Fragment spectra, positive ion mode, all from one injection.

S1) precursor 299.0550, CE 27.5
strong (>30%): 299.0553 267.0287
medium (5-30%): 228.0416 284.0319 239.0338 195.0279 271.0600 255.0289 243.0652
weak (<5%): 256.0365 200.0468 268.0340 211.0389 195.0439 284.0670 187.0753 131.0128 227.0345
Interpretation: Ion C16H11O6+, likely [M+H]+ of C16H10O6; structure open.
Peaks:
195.0279: C9H7O5+
195.0439: C13H7O2+
211.0389: C13H7O3+ (C3H4O3 lost)
228.0416: C13H8O4+•
243.0652: C14H11O4+ (C2O2 lost)
271.0600: C15H11O5+ (CO lost)
284.0319: C15H8O6+•
299.0553: C16H11O6+ (precursor)
Possible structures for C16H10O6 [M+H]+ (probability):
0.15 3'-Methoxycoumestrol, COc1cc2c(cc1O)oc1c3ccc(O)cc3oc(=O)c21
0.05 3,8-dihydroxy-9-methoxy-[1]benzofuro[3,2-c]chromen-6-one, COc1cc2oc3c4ccc(O)cc4oc(=O)c3c2cc1O
0.80 not listed

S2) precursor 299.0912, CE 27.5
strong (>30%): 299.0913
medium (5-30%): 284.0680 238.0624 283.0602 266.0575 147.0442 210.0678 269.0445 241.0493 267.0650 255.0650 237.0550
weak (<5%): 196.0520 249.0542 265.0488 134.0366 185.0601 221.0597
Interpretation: Ion C17H15O5+, likely [M+H]+ of C17H14O5; structure open.
Peaks:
134.0366: C8H6O2+•
147.0442: C9H7O2+
185.0601: C12H9O2+
196.0520: C13H8O2+•
210.0678: C14H10O2+•
221.0597: C15H9O2+ (C2H6O3 lost)
237.0550: C15H9O3+ (C2H6O2 lost)
238.0624: C15H10O3+•
241.0493: C14H9O4+ (C3H6O lost)
249.0542: C16H9O3+ (CH6O2 lost)
255.0650: C15H11O4+ (C2H4O lost)
265.0488: C16H9O4+ (CH6O lost)
266.0575: C16H10O4+•
267.0650: C16H11O4+ (CH4O lost)
269.0445: C15H9O5+ (C2H6 lost)
283.0602: C16H11O5+ (CH4 lost)
284.0680: C16H12O5+•
299.0913: C17H15O5+ (precursor)

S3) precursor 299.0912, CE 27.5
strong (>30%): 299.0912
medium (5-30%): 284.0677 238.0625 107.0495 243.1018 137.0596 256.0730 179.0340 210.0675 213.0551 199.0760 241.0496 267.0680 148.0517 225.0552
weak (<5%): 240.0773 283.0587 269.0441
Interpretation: Ion C17H15O5+, likely [M+H]+ of C17H14O5; structure open.
Peaks:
107.0495: C7H7O+
137.0596: C8H9O2+
148.0517: C9H8O2+•
179.0340: C9H7O4+
199.0760: C13H11O2+
210.0675: C14H10O2+•
213.0551: C13H9O3+ (C4H6O2 lost)
225.0552: C14H9O3+ (C3H6O2 lost)
238.0625: C15H10O3+•
240.0773: C15H12O3+•
241.0496: C14H9O4+ (C3H6O lost)
243.1018: C15H15O3+ (C2O2 lost)
256.0730: C15H12O4+•
269.0441: C15H9O5+ (C2H6 lost)
284.0677: C16H12O5+•
299.0912: C17H15O5+ (precursor)
Possible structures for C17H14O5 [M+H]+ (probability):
0.07 COc1ccc(C=C2Oc3cc(O)ccc3C2=O)cc1OC
0.05 COc1ccc(C=C2Oc3ccc(O)cc3C2=O)cc1OC
0.88 not listed

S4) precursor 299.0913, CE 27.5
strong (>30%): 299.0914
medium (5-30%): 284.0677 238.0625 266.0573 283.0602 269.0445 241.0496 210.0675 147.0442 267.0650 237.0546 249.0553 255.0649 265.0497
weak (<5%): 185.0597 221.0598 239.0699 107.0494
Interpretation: Ion C17H15O5+, likely [M+H]+ of C17H14O5; structure open.
Peaks:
107.0494: C7H7O+
147.0442: C9H7O2+
185.0597: C12H9O2+
210.0675: C14H10O2+•
221.0598: C15H9O2+ (C2H6O3 lost)
237.0546: C15H9O3+ (C2H6O2 lost)
238.0625: C15H10O3+•
239.0699: C15H11O3+ (C2H4O2 lost)
241.0496: C14H9O4+ (C3H6O lost)
249.0553: C16H9O3+ (CH6O2 lost)
255.0649: C15H11O4+ (C2H4O lost)
265.0497: C16H9O4+ (CH6O lost)
266.0573: C16H10O4+•
267.0650: C16H11O4+ (CH4O lost)
269.0445: C15H9O5+ (C2H6 lost)
283.0602: C16H11O5+ (CH4 lost)
284.0677: C16H12O5+•
299.0914: C17H15O5+ (precursor)

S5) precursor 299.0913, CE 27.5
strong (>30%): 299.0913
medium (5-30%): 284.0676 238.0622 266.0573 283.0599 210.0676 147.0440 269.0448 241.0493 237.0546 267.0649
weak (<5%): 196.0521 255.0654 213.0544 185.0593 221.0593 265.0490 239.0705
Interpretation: Ion C17H15O5+, likely [M+H]+ of C17H14O5; structure open.
Peaks:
147.0440: C9H7O2+
185.0593: C12H9O2+
196.0521: C13H8O2+•
210.0676: C14H10O2+•
213.0544: C13H9O3+ (C4H6O2 lost)
221.0593: C15H9O2+ (C2H6O3 lost)
237.0546: C15H9O3+ (C2H6O2 lost)
238.0622: C15H10O3+•
239.0705: C15H11O3+ (C2H4O2 lost)
241.0493: C14H9O4+ (C3H6O lost)
255.0654: C15H11O4+ (C2H4O lost)
265.0490: C16H9O4+ (CH6O lost)
266.0573: C16H10O4+•
267.0649: C16H11O4+ (CH4O lost)
269.0448: C15H9O5+ (C2H6 lost)
283.0599: C16H11O5+ (CH4 lost)
284.0676: C16H12O5+•
299.0913: C17H15O5+ (precursor)

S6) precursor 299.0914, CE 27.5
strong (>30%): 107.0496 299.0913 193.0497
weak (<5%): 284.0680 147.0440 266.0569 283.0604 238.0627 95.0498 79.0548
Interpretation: Ion C17H15O5+, likely [M+H]+ of C17H14O5; structure open. Class: Benzopyrans.
Peaks:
107.0496: C7H7O+
193.0497: C10H9O4+
299.0913: C17H15O5+ (precursor)

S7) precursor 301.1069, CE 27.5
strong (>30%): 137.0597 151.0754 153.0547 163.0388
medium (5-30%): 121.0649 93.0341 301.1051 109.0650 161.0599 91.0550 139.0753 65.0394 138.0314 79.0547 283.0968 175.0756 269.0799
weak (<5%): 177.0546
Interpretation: Composition C17H17O5+; not identified further.
Peaks:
65.0394: C5H5+
79.0547: C6H7+
91.0550: C7H7+
93.0341: C6H5O+
109.0650: C7H9O+
121.0649: C8H9O+
137.0597: C8H9O2+
139.0753: C8H11O2+
151.0754: C9H11O2+
153.0547: C8H9O3+
161.0599: C10H9O2+
163.0388: C9H7O3+
175.0756: C11H11O2+
177.0546: C10H9O3+
283.0968: C17H15O4+ (H2O lost)
301.1051: C17H17O5+ (precursor)

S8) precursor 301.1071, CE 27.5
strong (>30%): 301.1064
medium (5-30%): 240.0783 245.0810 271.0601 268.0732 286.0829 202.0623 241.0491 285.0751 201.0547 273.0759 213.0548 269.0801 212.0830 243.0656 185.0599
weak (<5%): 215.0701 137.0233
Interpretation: Ion C17H17O5+, likely [M+H]+ of C17H16O5; structure open.
Peaks:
137.0233: C7H5O3+
185.0599: C12H9O2+
201.0547: C12H9O3+
202.0623: C12H10O3+•
212.0830: C14H12O2+•
213.0548: C13H9O3+ (C4H8O2 lost)
215.0701: C13H11O3+ (C4H6O2 lost)
240.0783: C15H12O3+•
241.0491: C14H9O4+ (C3H8O lost)
243.0656: C14H11O4+ (C3H6O lost)
245.0810: C14H13O4+ (C3H4O lost)
268.0732: C16H12O4+•
269.0801: C16H13O4+ (CH4O lost)
271.0601: C15H11O5+ (C2H6 lost)
273.0759: C15H13O5+ (C2H4 lost)
285.0751: C16H13O5+ (CH4 lost)
286.0829: C16H14O5+•
301.1064: C17H17O5+ (precursor)

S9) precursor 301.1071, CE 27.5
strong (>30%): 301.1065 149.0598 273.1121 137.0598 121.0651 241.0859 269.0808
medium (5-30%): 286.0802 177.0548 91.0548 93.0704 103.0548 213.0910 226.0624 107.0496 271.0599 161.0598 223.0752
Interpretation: Composition C17H17O5+; not identified further.
Peaks:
91.0548: C7H7+
93.0704: C7H9+
103.0548: C8H7+
107.0496: C7H7O+
121.0651: C8H9O+
137.0598: C8H9O2+
149.0598: C9H9O2+
161.0598: C10H9O2+
177.0548: C10H9O3+
213.0910: C14H13O2+ (C3H4O3 lost)
223.0752: C15H11O2+ (C2H6O3 lost)
226.0624: C14H10O3+•
241.0859: C15H13O3+ (C2H4O2 lost)
269.0808: C16H13O4+ (CH4O lost)
271.0599: C15H11O5+ (C2H6 lost)
273.1121: C16H17O4+ (CO lost)
301.1065: C17H17O5+ (precursor)
Possible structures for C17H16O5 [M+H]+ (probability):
0.07 4-Hydroxyhomopterocarpin, COc1ccc2c(c1)OC1c3ccc(OC)c(O)c3OCC21
0.04 2,3-bis(4-hydroxy-3-methoxyphenyl)prop-2-enal, COc1cc(C=C(C=O)c2ccc(O)c(OC)c2)ccc1O
0.89 not listed

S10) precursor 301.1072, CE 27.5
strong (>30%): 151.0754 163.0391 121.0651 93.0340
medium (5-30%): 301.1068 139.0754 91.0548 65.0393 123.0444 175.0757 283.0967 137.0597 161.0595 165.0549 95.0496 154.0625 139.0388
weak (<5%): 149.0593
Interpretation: Composition C17H17O5+; not identified further.
Peaks:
65.0393: C5H5+
91.0548: C7H7+
93.0340: C6H5O+
95.0496: C6H7O+
121.0651: C8H9O+
123.0444: C7H7O2+
137.0597: C8H9O2+
139.0388: C7H7O3+
139.0754: C8H11O2+
149.0593: C9H9O2+
151.0754: C9H11O2+
161.0595: C10H9O2+
163.0391: C9H7O3+
165.0549: C9H9O3+
175.0757: C11H11O2+
283.0967: C17H15O4+ (H2O lost)
301.1068: C17H17O5+ (precursor)

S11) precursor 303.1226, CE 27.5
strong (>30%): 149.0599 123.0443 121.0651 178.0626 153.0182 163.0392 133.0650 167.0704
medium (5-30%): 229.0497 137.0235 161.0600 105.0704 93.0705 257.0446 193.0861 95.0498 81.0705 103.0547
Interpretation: Ion C17H19O5+, likely [M+H]+ of C17H18O5; structure open.
Peaks:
81.0705: C6H9+
93.0705: C7H9+
95.0498: C6H7O+
103.0547: C8H7+
105.0704: C8H9+
121.0651: C8H9O+
123.0443: C7H7O2+
133.0650: C9H9O+
137.0235: C7H5O3+
149.0599: C9H9O2+
153.0182: C7H5O4+
161.0600: C10H9O2+
163.0392: C9H7O3+
167.0704: C9H11O3+
178.0626: C10H10O3+•
193.0861: C11H13O3+
229.0497: C13H9O4+ (C4H10O lost)

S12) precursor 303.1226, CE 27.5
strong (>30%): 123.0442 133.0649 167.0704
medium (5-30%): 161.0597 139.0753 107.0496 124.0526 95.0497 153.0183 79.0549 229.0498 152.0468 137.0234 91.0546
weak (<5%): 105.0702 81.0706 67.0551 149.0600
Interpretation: Ion C17H19O5+, likely [M+H]+ of C17H18O5; structure open.
Peaks:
67.0551: C5H7+
79.0549: C6H7+
81.0706: C6H9+
91.0546: C7H7+
95.0497: C6H7O+
105.0702: C8H9+
107.0496: C7H7O+
123.0442: C7H7O2+
133.0649: C9H9O+
137.0234: C7H5O3+
139.0753: C8H11O2+
149.0600: C9H9O2+
153.0183: C7H5O4+
161.0597: C10H9O2+
167.0704: C9H11O3+
229.0498: C13H9O4+ (C4H10O lost)
Possible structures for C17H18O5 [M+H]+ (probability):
0.16 COc1ccc(C2COc3cc(O)ccc3C2)c(OC)c1O
0.06 3-(2-Hydroxy-3,4-dimethoxyphenyl)-7-chromanol, COc1ccc(C2COc3cc(O)ccc3C2)c(O)c1OC
0.04 Sphaerosin, COc1c(O)ccc(C2COc3cc(O)ccc3C2)c1OC
0.74 not listed

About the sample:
Organism listed for the study: Indigofera bungeana
Instrument: Q Exactive
Title: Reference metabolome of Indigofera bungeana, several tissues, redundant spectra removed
